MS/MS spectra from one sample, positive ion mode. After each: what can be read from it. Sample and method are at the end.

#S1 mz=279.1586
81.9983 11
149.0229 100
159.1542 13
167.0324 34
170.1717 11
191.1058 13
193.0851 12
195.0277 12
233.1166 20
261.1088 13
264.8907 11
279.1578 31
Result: Fragment formulas: 233.1166 C14H17O3+, 191.1058 C12H15O2+, 167.0324 C8H7O4+, 149.0229 C8H5O3+. The ion is C16H23O4+. Class: Benzene and substituted derivatives. Estimated probability 1.00. Retention time: 0.4 min.
Chance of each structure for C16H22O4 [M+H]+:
  Octyl hydrogen phthalate, CCCCCCCCOC(=O)c1ccccc1C(=O)O: 0.18
  Diisobutyl phthalate, CC(C)COC(=O)c1ccccc1C(=O)OCC(C)C: 0.05
  Dibutyl phthalate, CCCCOC(=O)c1ccccc1C(=O)OCCCC: 0.04
  2-Methyl butyl propyl phthalate, CCCOC(=O)c1ccccc1C(=O)OCC(C)CC: 0.03
  other: 0.70

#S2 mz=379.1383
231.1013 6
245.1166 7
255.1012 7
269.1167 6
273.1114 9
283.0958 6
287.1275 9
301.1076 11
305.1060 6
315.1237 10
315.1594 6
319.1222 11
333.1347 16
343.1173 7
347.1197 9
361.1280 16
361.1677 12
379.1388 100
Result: Peaks explained: 361.1280 C19H21O7+, 343.1173 C19H19O6+, 287.1275 C17H19O4+, 273.1114 C16H17O4+. The ion is C19H23O8+. Estimated probability 0.96. Retention time: 4.3 min.

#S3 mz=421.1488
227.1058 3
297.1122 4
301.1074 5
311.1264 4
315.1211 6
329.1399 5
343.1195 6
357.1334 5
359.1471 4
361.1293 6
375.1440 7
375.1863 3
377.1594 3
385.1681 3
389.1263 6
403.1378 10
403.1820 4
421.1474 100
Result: Fragments: 403.1378 C21H23O8+, 375.1440 C20H23O7+, 315.1211 C18H19O5+. The ion is C21H25O9+. Estimated probability 0.91. Retention time: 4.3 min.

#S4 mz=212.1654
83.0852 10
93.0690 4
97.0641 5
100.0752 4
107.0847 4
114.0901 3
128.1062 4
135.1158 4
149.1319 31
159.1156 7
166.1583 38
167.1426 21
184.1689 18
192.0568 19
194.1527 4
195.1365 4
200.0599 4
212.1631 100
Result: Fragment formulas: 167.1426 C11H19O+, 166.1583 C11H20N+, 149.1319 C11H17+. The ion is C12H22NO2+. Estimated probability 1.00. Retention time: 5.9 min.
Chance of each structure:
  azacyclotridecane-2,13-dione, O=C1CCCCCCCCCCC(=O)N1 as [M+H]+: 0.16
  12-amino-12-oxododecanoic acid, NC(=O)CCCCCCCCCCC(=O)O as [M+H-H2O]+ (in silico): 0.09
  other: 0.75

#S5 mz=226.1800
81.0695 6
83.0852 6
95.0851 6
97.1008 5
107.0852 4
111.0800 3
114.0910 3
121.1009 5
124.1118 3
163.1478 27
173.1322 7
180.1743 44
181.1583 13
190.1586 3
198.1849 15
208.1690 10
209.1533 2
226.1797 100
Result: Main product ions: 198.1849 C12H24NO+, 180.1743 C12H22N+, 163.1478 C12H19+. The ion is C13H24NO2+. Estimated probability 1.00. Retention time: 6.5 min.

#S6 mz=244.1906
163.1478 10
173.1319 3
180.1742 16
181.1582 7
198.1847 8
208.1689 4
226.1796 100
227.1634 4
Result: Peaks explained: 226.1796 C13H24NO2+, 180.1742 C12H22N+, 163.1478 C12H19+. Likely formula C13H25NO3 ([M+H]+, ion C13H26NO3+). Class: Fatty Acyls. Estimated probability 0.96. Retention time: 6.5 min.
Chance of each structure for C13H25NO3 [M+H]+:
  13-amino-13-oxotridecanoic acid, NC(=O)CCCCCCCCCCCC(=O)O (in silico): 0.21
  other: 0.79

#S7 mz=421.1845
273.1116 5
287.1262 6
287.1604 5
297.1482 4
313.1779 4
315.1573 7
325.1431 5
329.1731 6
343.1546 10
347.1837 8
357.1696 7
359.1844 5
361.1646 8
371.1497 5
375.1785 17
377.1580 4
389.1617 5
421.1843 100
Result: Fragments: 375.1785 C21H27O6+, 361.1646 C20H25O6+. Likely formula C22H28O8 ([M+H]+, ion C22H29O8+). Class: Prenol lipids. Estimated probability 0.92. Retention time: 6.6 min.
Chance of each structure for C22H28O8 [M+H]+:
  COC1=C(OC)C(=O)C2(C)C(C1)CC1OC(=O)CC3C(CO)=C(OC)C(=O)C2C13C: 0.15
  COC1=C(OC)C(=O)C2(C)C(C1)CC1OC(=O)CC3(O)C(C)=C(OC)C(=O)C2C13C: 0.04
  other: 0.81

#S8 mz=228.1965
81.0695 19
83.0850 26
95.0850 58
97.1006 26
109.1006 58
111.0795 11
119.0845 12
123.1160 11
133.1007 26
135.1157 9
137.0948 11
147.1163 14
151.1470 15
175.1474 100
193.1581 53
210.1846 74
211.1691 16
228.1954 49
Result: The ion is C13H26NO2+. Class: Fatty Acyls. Estimated probability 1.00. Retention time: 7.1 min.

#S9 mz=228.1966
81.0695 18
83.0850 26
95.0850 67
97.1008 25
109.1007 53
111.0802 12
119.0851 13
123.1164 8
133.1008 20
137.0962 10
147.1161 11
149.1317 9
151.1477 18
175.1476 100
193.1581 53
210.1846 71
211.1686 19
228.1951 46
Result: Peaks explained: 210.1846 C13H24NO+, 193.1581 C13H21O+, 175.1476 C13H19+, 95.0850 C7H11+. Likely formula C13H25NO2 ([M+H]+, ion C13H26NO2+). Estimated probability 0.96. Retention time: 7.2 min.
Chance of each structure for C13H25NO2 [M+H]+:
  13-aminotridec-8-enoic acid, NCCCCC=CCCCCCCC(=O)O: 0.32
  other: 0.68

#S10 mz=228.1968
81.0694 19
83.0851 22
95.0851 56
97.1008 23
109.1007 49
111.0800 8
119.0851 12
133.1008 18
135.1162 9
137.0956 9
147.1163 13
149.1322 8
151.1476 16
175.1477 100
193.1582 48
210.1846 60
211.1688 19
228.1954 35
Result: Peaks explained: 210.1846 C13H24NO+, 193.1582 C13H21O+, 175.1477 C13H19+, 109.1007 C8H13+, 97.1008 C7H13+, 95.0851 C7H11+. Likely formula C13H25NO2 ([M+H]+, ion C13H26NO2+). Class: Fatty Acyls. Estimated probability 0.96. Retention time: 7.4 min.
Chance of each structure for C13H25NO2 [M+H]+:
  13-aminotridec-8-enoic acid, NCCCCC=CCCCCCCC(=O)O: 0.32
  other: 0.68

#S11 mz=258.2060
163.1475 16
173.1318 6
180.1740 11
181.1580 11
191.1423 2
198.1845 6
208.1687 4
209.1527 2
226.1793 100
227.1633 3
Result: Fragments: 226.1793 C13H24NO2+, 181.1580 C12H21O+, 180.1740 C12H22N+, 163.1475 C12H19+. Likely formula C14H27NO3 ([M+H]+, ion C14H28NO3+). Estimated probability 0.98. Retention time: 8.1 min.
Chance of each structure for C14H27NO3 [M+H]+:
  COC(=O)CCCCCCCCCCCC(N)=O (in silico): 0.09
  14-amino-14-oxotetradecanoic acid, NC(=O)CCCCCCCCCCCCC(=O)O (in silico): 0.03
  other: 0.88

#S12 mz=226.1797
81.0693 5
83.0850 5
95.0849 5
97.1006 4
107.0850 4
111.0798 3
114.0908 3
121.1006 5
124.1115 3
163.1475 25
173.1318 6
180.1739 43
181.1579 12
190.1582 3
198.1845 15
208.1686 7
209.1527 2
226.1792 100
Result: Main product ions: 198.1845 C12H24NO+, 181.1579 C12H21O+, 180.1739 C12H22N+, 163.1475 C12H19+. The ion is C13H24NO2+. Estimated probability 1.00. Retention time: 8.1 min.

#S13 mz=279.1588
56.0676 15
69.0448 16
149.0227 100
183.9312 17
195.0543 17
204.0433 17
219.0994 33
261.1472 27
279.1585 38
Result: Fragment formulas: 261.1472 C16H21O3+, 149.0227 C8H5O3+. The ion is C16H23O4+. Estimated probability 0.99. Retention time: 8.3 min.
Chance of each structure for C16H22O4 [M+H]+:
  Octyl hydrogen phthalate, CCCCCCCCOC(=O)c1ccccc1C(=O)O: 0.15
  Diisobutyl phthalate, CC(C)COC(=O)c1ccccc1C(=O)OCC(C)C: 0.05
  Dibutyl phthalate, CCCCOC(=O)c1ccccc1C(=O)OCCCC: 0.04
  other: 0.76

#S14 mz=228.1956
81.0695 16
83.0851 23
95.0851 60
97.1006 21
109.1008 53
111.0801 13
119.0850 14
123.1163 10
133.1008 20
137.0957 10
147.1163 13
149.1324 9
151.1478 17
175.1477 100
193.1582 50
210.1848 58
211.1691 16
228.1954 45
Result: Fragment formulas: 210.1848 C13H24NO+, 175.1477 C13H19+, 95.0851 C7H11+. The ion is C13H26NO2+. Class: Fatty Acyls. Estimated probability 1.00. Retention time: 8.3 min.

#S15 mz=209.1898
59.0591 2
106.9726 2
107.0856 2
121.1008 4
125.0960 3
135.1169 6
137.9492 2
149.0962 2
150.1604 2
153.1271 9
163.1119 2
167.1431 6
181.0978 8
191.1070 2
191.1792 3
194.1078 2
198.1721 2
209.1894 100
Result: Fragment formulas: 153.1271 C10H17O+, 135.1169 C10H15+. The ion is C14H25O+. Estimated probability 0.94. Retention time: 8.4 min.
Chance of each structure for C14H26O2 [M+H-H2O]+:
  2,4,7,9-Tetramethyl-5-decyne-4,7-diol, CC(C)CC(C)(O)C#CC(C)(O)CC(C)C: 0.30
  other: 0.70

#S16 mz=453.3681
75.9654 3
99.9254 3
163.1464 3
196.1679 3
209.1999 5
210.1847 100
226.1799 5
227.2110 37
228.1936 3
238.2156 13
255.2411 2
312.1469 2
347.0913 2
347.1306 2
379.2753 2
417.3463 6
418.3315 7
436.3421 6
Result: Main product ions: 227.2110 C13H27N2O+, 210.1847 C13H24NO+. Best ion formula, uncertain: C26H49N2O4+. Estimated probability 0.85. Retention time: 8.9 min.

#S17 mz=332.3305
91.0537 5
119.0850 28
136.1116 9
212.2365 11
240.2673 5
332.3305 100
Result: Fragment formulas: 240.2673 C16H34N+, 212.2365 C14H30N+, 136.1116 C9H14N+, 119.0850 C9H11+, 91.0537 C7H7+. The ion is C23H42N+. Estimated probability 1.00. Retention time: 9.1 min.

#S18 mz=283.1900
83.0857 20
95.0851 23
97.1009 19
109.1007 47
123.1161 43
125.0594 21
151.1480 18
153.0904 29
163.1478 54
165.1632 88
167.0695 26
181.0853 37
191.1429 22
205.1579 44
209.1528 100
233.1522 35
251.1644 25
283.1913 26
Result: Main product ions: 209.1528 C13H21O2+, 165.1632 C12H21+, 163.1478 C12H19+, 109.1007 C8H13+. Likely formula C16H26O4 ([M+H]+, ion C16H27O4+). Estimated probability 0.85. Retention time: 9.3 min.

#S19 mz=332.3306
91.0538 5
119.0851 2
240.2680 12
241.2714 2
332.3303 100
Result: Fragments: 240.2680 C16H34N+, 91.0538 C7H7+. Benzyl-dimethyl-tetradecylammonium, CCCCCCCCCCCCCC[N+](C)(C)Cc1ccccc1 or a close isomer (C23H42N, [M]+). Class: Benzene and substituted derivatives. Estimated probability 0.97. Retention time: 9.4 min.
Chance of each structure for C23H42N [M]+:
  Benzyl-dimethyl-tetradecylammonium, CCCCCCCCCCCCCC[N+](C)(C)Cc1ccccc1: 0.97
  other: 0.03

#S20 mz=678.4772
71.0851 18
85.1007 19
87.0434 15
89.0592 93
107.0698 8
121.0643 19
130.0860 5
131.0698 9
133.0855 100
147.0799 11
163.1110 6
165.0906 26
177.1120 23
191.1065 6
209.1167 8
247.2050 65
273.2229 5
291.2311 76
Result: Fragment formulas: 291.2311 C19H31O2+, 133.0855 C6H13O3+, 89.0592 C4H9O2+. The ion is C35H68NO11+. Estimated probability 0.99. Retention time: 9.9 min.

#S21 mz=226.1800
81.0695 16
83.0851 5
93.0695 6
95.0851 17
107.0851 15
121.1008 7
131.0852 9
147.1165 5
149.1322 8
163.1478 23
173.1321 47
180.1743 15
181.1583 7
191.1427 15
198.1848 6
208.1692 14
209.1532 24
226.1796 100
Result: The ion is C13H24NO2+. Estimated probability 1.00. Retention time: 10.9 min.

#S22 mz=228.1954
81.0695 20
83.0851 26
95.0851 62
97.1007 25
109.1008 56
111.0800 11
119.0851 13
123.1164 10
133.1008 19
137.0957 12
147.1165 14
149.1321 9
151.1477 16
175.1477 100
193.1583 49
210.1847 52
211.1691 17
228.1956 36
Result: Fragment formulas: 175.1477 C13H19+, 109.1008 C8H13+, 95.0851 C7H11+. The ion is C13H26NO2+. Estimated probability 1.00. Retention time: 10.9 min.

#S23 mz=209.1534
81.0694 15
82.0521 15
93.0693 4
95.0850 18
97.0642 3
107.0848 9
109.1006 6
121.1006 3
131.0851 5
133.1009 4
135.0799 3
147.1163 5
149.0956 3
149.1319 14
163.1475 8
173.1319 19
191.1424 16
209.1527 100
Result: Fragment formulas: 191.1424 C13H19O+, 173.1319 C13H17+, 95.0850 C7H11+, 81.0694 C6H9+. The ion is C13H21O2+. Estimated probability 1.00. Retention time: 10.9 min.

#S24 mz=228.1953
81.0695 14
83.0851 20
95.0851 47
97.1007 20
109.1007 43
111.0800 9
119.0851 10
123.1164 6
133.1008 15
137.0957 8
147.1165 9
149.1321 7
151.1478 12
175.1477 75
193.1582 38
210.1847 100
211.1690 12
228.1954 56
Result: Main product ions: 210.1847 C13H24NO+, 175.1477 C13H19+, 109.1007 C8H13+, 95.0851 C7H11+. The ion is C13H26NO2+. Class: Fatty Acyls. Estimated probability 1.00. Retention time: 11.0 min.

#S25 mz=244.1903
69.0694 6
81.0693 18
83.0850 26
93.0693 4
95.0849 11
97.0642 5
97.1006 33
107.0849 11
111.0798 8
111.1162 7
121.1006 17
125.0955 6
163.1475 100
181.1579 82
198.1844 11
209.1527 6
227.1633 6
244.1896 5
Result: Main product ions: 181.1579 C12H21O+, 163.1475 C12H19+, 121.1006 C9H13+, 97.1006 C7H13+, 83.0850 C6H11+, 81.0693 C6H9+. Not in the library, but it fragments like Brassylic acid (O=C(O)CCCCCCCCCCCC(=O)O) offset by -0.9840 = +HN -O. So [M+H]+ of C13H25NO3. Suggests O replaced by NH (such as acid to amide). The link is tentative. Retention time: 11.0 min.

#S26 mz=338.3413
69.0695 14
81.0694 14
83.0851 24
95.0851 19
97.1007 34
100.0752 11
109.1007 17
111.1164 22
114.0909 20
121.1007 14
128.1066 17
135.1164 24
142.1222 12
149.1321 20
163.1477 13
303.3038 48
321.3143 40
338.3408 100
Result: Peaks explained: 321.3143 C22H41O+, 303.3038 C22H39+. The ion is C22H44NO+. Class: Fatty Acyls. Estimated probability 1.00. Retention time: 11.1 min.

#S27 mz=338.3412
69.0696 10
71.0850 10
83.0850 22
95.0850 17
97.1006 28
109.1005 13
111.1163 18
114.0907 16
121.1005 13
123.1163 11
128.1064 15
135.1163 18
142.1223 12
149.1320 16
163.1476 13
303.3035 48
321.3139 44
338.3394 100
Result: Main product ions: 321.3139 C22H41O+, 303.3035 C22H39+, 97.1006 C7H13+, 83.0850 C6H11+. Likely formula C22H43NO ([M+H]+, ion C22H44NO+). Class: Fatty Acyls. Estimated probability 0.99. Retention time: 11.3 min.

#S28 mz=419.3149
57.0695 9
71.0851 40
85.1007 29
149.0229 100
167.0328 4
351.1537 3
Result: Peaks explained: 149.0229 C8H5O3+, 85.1007 C6H13+, 71.0851 C5H11+, 57.0695 C4H9+. Level 4: C26H42O4 | [M+H]+. Retention time: 11.9 min.

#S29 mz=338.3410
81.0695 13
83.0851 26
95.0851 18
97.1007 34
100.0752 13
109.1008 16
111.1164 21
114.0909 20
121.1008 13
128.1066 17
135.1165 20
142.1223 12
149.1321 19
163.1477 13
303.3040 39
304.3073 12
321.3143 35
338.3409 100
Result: Fragments: 321.3143 C22H41O+, 303.3040 C22H39+, 97.1007 C7H13+, 83.0851 C6H11+. Likely formula C22H43NO ([M+H]+, ion C22H44NO+). Estimated probability 0.99. Retention time: 12.0 min.

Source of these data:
Source given for the study: environmental samples
Mass spectrometer: Q Exactive
Material: deep seawater dissolved organic matter
Setting: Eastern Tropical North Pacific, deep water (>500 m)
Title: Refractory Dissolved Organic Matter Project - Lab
